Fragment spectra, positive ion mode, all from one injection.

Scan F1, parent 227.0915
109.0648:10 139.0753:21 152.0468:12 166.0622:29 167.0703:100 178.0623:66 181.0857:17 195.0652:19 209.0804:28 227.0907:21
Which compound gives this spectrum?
C11H15O5+; most likely C11H14O5 as [M+H]+. No structure assigned. Confidence 0.82. Retention time: 205 s.
Annotated peaks: 109.0648 = C7H9O+; 139.0753 = C8H11O2+ (C3H4O3 lost); 152.0468 = C8H8O3+•; 166.0622 = C9H10O3+•; 167.0703 = C9H11O3+ (C2H4O2 lost); 178.0623 = C10H10O3+•; 181.0857 = C10H13O3+ (CH2O2 lost); 195.0652 = C10H11O4+ (CH4O lost); 209.0804 = C11H13O4+ (H2O lost); 227.0907 = C11H15O5+ (precursor)

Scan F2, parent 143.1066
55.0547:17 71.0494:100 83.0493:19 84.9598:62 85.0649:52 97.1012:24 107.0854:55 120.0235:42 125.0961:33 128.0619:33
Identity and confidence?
The ion is C8H15O2+. Confidence 1.00. Retention time: 213 s.
Annotated peaks: 55.0547 = C4H7+ (C4H8O2 lost); 71.0494 = C4H7O+ (C4H8O lost); 83.0493 = C5H7O+ (C3H8O lost); 85.0649 = C5H9O+ (C3H6O lost); 97.1012 = C7H13+ (CH2O2 lost); 107.0854 = C8H11+ (2 H2O lost); 125.0961 = C8H13O+ (H2O lost)

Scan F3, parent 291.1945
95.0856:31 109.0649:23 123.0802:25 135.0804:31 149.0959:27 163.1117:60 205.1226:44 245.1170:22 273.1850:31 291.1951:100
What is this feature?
The ion is C18H27O3+. Confidence 1.00. Retention time: 208 s.
Annotated peaks: 95.0856 = C7H11+; 109.0649 = C7H9O+; 123.0802 = C8H11O+; 135.0804 = C9H11O+; 149.0959 = C10H13O+; 163.1117 = C11H15O+; 205.1226 = C13H17O2+ (C5H10O lost); 273.1850 = C18H25O2+ (H2O lost); 291.1951 = C18H27O3+ (precursor)

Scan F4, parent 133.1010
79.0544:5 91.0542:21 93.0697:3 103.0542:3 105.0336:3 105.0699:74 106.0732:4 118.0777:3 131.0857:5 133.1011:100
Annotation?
The ion is C10H13+. Confidence 1.00. Retention time: 214 s.
Annotated peaks: 79.0544 = C6H7+ (C4H6 lost); 91.0542 = C7H7+ (C3H6 lost); 103.0542 = C8H7+ (C2H6 lost); 105.0699 = C8H9+ (C2H4 lost); 133.1011 = C10H13+ (precursor)

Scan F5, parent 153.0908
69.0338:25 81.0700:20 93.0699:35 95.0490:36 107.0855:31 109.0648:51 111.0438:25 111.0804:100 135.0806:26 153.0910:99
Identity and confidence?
The ion is C9H13O2+. Confidence 1.00. Retention time: 219 s.
Annotated peaks: 69.0338 = C4H5O+ (C5H8O lost); 81.0700 = C6H9+ (C3H4O2 lost); 93.0699 = C7H9+ (C2H4O2 lost); 95.0490 = C6H7O+ (C3H6O lost); 107.0855 = C8H11+ (CH2O2 lost); 109.0648 = C7H9O+ (C2H4O lost); 111.0438 = C6H7O2+ (C3H6 lost); 111.0804 = C7H11O+ (C2H2O lost); 135.0806 = C9H11O+ (H2O lost); 153.0910 = C9H13O2+ (precursor)

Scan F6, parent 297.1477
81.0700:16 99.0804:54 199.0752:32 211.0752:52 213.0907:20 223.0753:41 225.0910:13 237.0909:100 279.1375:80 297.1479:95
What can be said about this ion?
The ion is C19H21O3+. Confidence 1.00. Retention time: 209 s.
Annotated peaks: 81.0700 = C6H9+; 99.0804 = C6H11O+; 199.0752 = C13H11O2+ (C6H10O lost); 211.0752 = C14H11O2+ (C5H10O lost); 213.0907 = C14H13O2+ (C5H8O lost); 223.0753 = C15H11O2+ (C4H10O lost); 225.0910 = C15H13O2+ (C4H8O lost); 237.0909 = C16H13O2+ (C3H8O lost); 279.1375 = C19H19O2+ (H2O lost); 297.1479 = C19H21O3+ (precursor)

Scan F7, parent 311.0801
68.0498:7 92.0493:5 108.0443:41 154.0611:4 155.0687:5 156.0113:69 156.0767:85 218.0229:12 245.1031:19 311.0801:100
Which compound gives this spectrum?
Putatively Sulfadimethoxine (C12H14N4O4S, [M+H]+): N(c1cc(OC)nc(OC)n1)S(=O)(=O)c1ccc(N)cc1. (Benzenoids > Benzene and substituted derivatives). Retention time: 219 s.
Annotated peaks: 92.0493 = C6H6N+ (*c1ccc(N)cc1); 108.0443 = C6H6NO+; 154.0611 = C6H8N3O2+ (*Nc1cc(OC)nc(OC)n1); 156.0113 = C6H6NO2S+ (*S(=O)(=O)c1ccc(N)cc1); 156.0767 = C6H10N3O2+ (*Nc1cc(OC)nc(OC)n1); 218.0229 = C6H8N3O4S+ (*S(=O)(=O)Nc1cc(OC)nc(OC)n1); 245.1031 = C12H13N4O2+ (H2O2S lost); 311.0801 = C12H15N4O4S+ (precursor)

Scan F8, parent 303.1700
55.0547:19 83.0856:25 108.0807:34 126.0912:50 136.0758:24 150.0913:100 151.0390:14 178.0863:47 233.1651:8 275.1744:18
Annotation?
The ion is C17H23N2O3+. Confidence 0.99. Retention time: 220 s.
Annotated peaks: 55.0547 = C4H7+; 83.0856 = C6H11+; 108.0807 = C7H10N+; 126.0912 = C7H12NO+; 136.0758 = C8H10NO+; 150.0913 = C9H12NO+; 151.0390 = C8H7O3+; 178.0863 = C10H12NO2+; 233.1651 = C14H21N2O+ (C3H2O2 lost); 275.1744 = C16H23N2O2+ (CO lost)

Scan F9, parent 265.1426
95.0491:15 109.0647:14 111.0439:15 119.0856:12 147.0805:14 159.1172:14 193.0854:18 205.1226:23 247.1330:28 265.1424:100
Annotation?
The ion is C15H21O4+. Confidence 1.00. Retention time: 210 s.
Annotated peaks: 95.0491 = C6H7O+; 109.0647 = C7H9O+; 111.0439 = C6H7O2+; 119.0856 = C9H11+; 147.0805 = C10H11O+; 159.1172 = C12H15+; 193.0854 = C11H13O3+ (C4H8O lost); 205.1226 = C13H17O2+ (C2H4O2 lost); 247.1330 = C15H19O3+ (H2O lost); 265.1424 = C15H21O4+ (precursor)

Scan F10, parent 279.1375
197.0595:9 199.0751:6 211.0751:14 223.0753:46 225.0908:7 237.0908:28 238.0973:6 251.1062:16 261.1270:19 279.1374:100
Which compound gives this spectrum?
The ion is C19H19O2+. Confidence 1.00. Retention time: 207 s.
Annotated peaks: 197.0595 = C13H9O2+ (C6H10 lost); 199.0751 = C13H11O2+ (C6H8 lost); 211.0751 = C14H11O2+ (C5H8 lost); 223.0753 = C15H11O2+ (C4H8 lost); 225.0908 = C15H13O2+ (C4H6 lost); 237.0908 = C16H13O2+ (C3H6 lost); 251.1062 = C17H15O2+ (C2H4 lost); 261.1270 = C19H17O+ (H2O lost); 279.1374 = C19H19O2+ (precursor)

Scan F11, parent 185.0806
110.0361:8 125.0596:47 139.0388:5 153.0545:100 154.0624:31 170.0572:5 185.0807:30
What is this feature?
[M+H]+, C9H12O4, COc1cc(O)cc(OC)c1OC, 3,4,5-Trimethoxyphenol [level 2]. Belongs to Phenols. Retention time: 204 s.
Annotated peaks: 125.0596 = C7H9O2+ (C2H4O2 lost); 139.0388 = C7H7O3+ (C2H6O lost); 153.0545 = C8H9O3+ (CH4O lost); 154.0624 = C8H10O3+•; 185.0807 = C9H13O4+ (precursor)

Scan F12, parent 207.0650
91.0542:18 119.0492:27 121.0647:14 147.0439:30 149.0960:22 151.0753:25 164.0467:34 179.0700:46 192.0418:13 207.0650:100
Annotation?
The ion is C11H11O4+. Confidence 1.00. Retention time: 218 s.
Annotated peaks: 91.0542 = C7H7+; 119.0492 = C8H7O+ (C3H4O3 lost); 121.0647 = C8H9O+ (C3H2O3 lost); 147.0439 = C9H7O2+ (C2H4O2 lost); 151.0753 = C9H11O2+ (C2O2 lost); 164.0467 = C9H8O3+•; 179.0700 = C10H11O3+ (CO lost); 192.0418 = C10H8O4+•; 207.0650 = C11H11O4+ (precursor)

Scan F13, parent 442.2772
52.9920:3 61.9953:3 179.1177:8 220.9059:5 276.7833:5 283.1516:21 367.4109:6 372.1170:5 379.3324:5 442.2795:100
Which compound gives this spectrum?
No confident match or formula. Retention time: 215 s.

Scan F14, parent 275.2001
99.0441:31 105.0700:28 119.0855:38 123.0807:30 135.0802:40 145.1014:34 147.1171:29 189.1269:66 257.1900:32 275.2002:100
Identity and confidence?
The ion is C18H27O2+. Confidence 1.00. Retention time: 214 s.
Annotated peaks: 99.0441 = C5H7O2+; 105.0700 = C8H9+; 119.0855 = C9H11+; 123.0807 = C8H11O+; 135.0802 = C9H11O+; 145.1014 = C11H13+; 147.1171 = C11H15+; 189.1269 = C13H17O+ (C5H10O lost); 257.1900 = C18H25O+ (H2O lost); 275.2002 = C18H27O2+ (precursor)

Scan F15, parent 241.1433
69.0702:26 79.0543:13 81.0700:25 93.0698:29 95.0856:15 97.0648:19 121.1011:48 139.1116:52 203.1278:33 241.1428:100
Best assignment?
Level 3: related to the [M+H-H2O]+ ion of 10-Methoxy-10-oxodecanoic acid, COC(=O)CCCCCCCCC(=O)O, with +C2H2O (+42.0106 Da). That gives C13H21O4+. The formula is firmer than the structure. Retention time: 212 s.
Annotated peaks: 69.0702 = C5H9+; 79.0543 = C6H7+; 81.0700 = C6H9+; 93.0698 = C7H9+; 95.0856 = C7H11+; 97.0648 = C6H9O+; 121.1011 = C9H13+; 139.1116 = C9H15O+; 241.1428 = C13H21O4+ (precursor)

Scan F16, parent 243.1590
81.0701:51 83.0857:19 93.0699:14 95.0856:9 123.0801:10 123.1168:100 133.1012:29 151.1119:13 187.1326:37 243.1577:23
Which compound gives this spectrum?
C13H23O4+; most likely C13H22O4 as [M+H]+. No structure assigned. Confidence 0.96. Retention time: 211 s.
Annotated peaks: 81.0701 = C6H9+; 83.0857 = C6H11+; 93.0699 = C7H9+; 95.0856 = C7H11+; 123.0801 = C8H11O+; 123.1168 = C9H15+; 133.1012 = C10H13+; 151.1119 = C10H15O+ (C3H8O3 lost); 187.1326 = C10H19O3+ (C3H4O lost); 243.1577 = C13H23O4+ (precursor)

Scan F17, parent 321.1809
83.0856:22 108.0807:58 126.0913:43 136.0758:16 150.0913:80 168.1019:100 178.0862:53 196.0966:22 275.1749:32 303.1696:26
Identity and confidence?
C17H25N2O4+; most likely C17H24N2O4 as [M+H]+. No structure assigned. Confidence 0.92. Retention time: 220 s.
Annotated peaks: 83.0856 = C6H11+; 108.0807 = C7H10N+; 126.0913 = C7H12NO+; 136.0758 = C8H10NO+; 150.0913 = C9H12NO+; 168.1019 = C9H14NO2+; 178.0862 = C10H12NO2+; 196.0966 = C10H14NO3+; 275.1749 = C16H23N2O2+ (CH2O2 lost); 303.1696 = C17H23N2O3+ (H2O lost)

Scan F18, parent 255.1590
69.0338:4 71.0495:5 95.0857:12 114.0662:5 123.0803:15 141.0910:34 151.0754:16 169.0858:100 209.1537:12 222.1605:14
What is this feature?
The ion is C14H23O4+. Confidence 1.00. Retention time: 217 s.
Annotated peaks: 69.0338 = C4H5O+; 71.0495 = C4H7O+; 95.0857 = C7H11+; 123.0803 = C8H11O+; 141.0910 = C8H13O2+; 151.0754 = C9H11O2+; 169.0858 = C9H13O3+ (C5H10O lost); 209.1537 = C13H21O2+ (CH2O2 lost)

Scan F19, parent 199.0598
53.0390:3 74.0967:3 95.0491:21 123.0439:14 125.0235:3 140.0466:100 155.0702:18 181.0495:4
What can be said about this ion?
C9H10O5, seen as [M+H]+. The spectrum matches Syringic acid, COc1cc(C(=O)O)cc(OC)c1O (MSI level 2). (Benzene and substituted derivatives). Retention time: 207 s.
Annotated peaks: 53.0390 = C4H5+; 95.0491 = C6H7O+; 123.0439 = C7H7O2+ (C2H4O3 lost); 125.0235 = C6H5O3+ (C3H6O2 lost); 140.0466 = C7H8O3+•; 155.0702 = C8H11O3+ (CO2 lost); 181.0495 = C9H9O4+ (H2O lost)

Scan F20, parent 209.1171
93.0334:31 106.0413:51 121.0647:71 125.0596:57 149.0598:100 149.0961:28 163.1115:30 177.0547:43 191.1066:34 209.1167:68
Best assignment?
The ion is C12H17O3+. Confidence 0.99. Retention time: 211 s.
Annotated peaks: 93.0334 = C6H5O+; 106.0413 = C7H6O+•; 121.0647 = C8H9O+ (C4H8O2 lost); 125.0596 = C7H9O2+ (C5H8O lost); 149.0598 = C9H9O2+ (C3H8O lost); 149.0961 = C10H13O+ (C2H4O2 lost); 163.1115 = C11H15O+ (CH2O2 lost); 191.1066 = C12H15O2+ (H2O lost); 209.1167 = C12H17O3+ (precursor)

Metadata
Source: Homo sapiens
Acquired on: Q Exactive
Run details: treatment: sleep restriction/sleep loss; extract: ethanol-water (9:1); time: visit 1; material: stool; method: C18 reverse phase, positive mode, Q Exactive
Dataset: ONR Primary - Stool
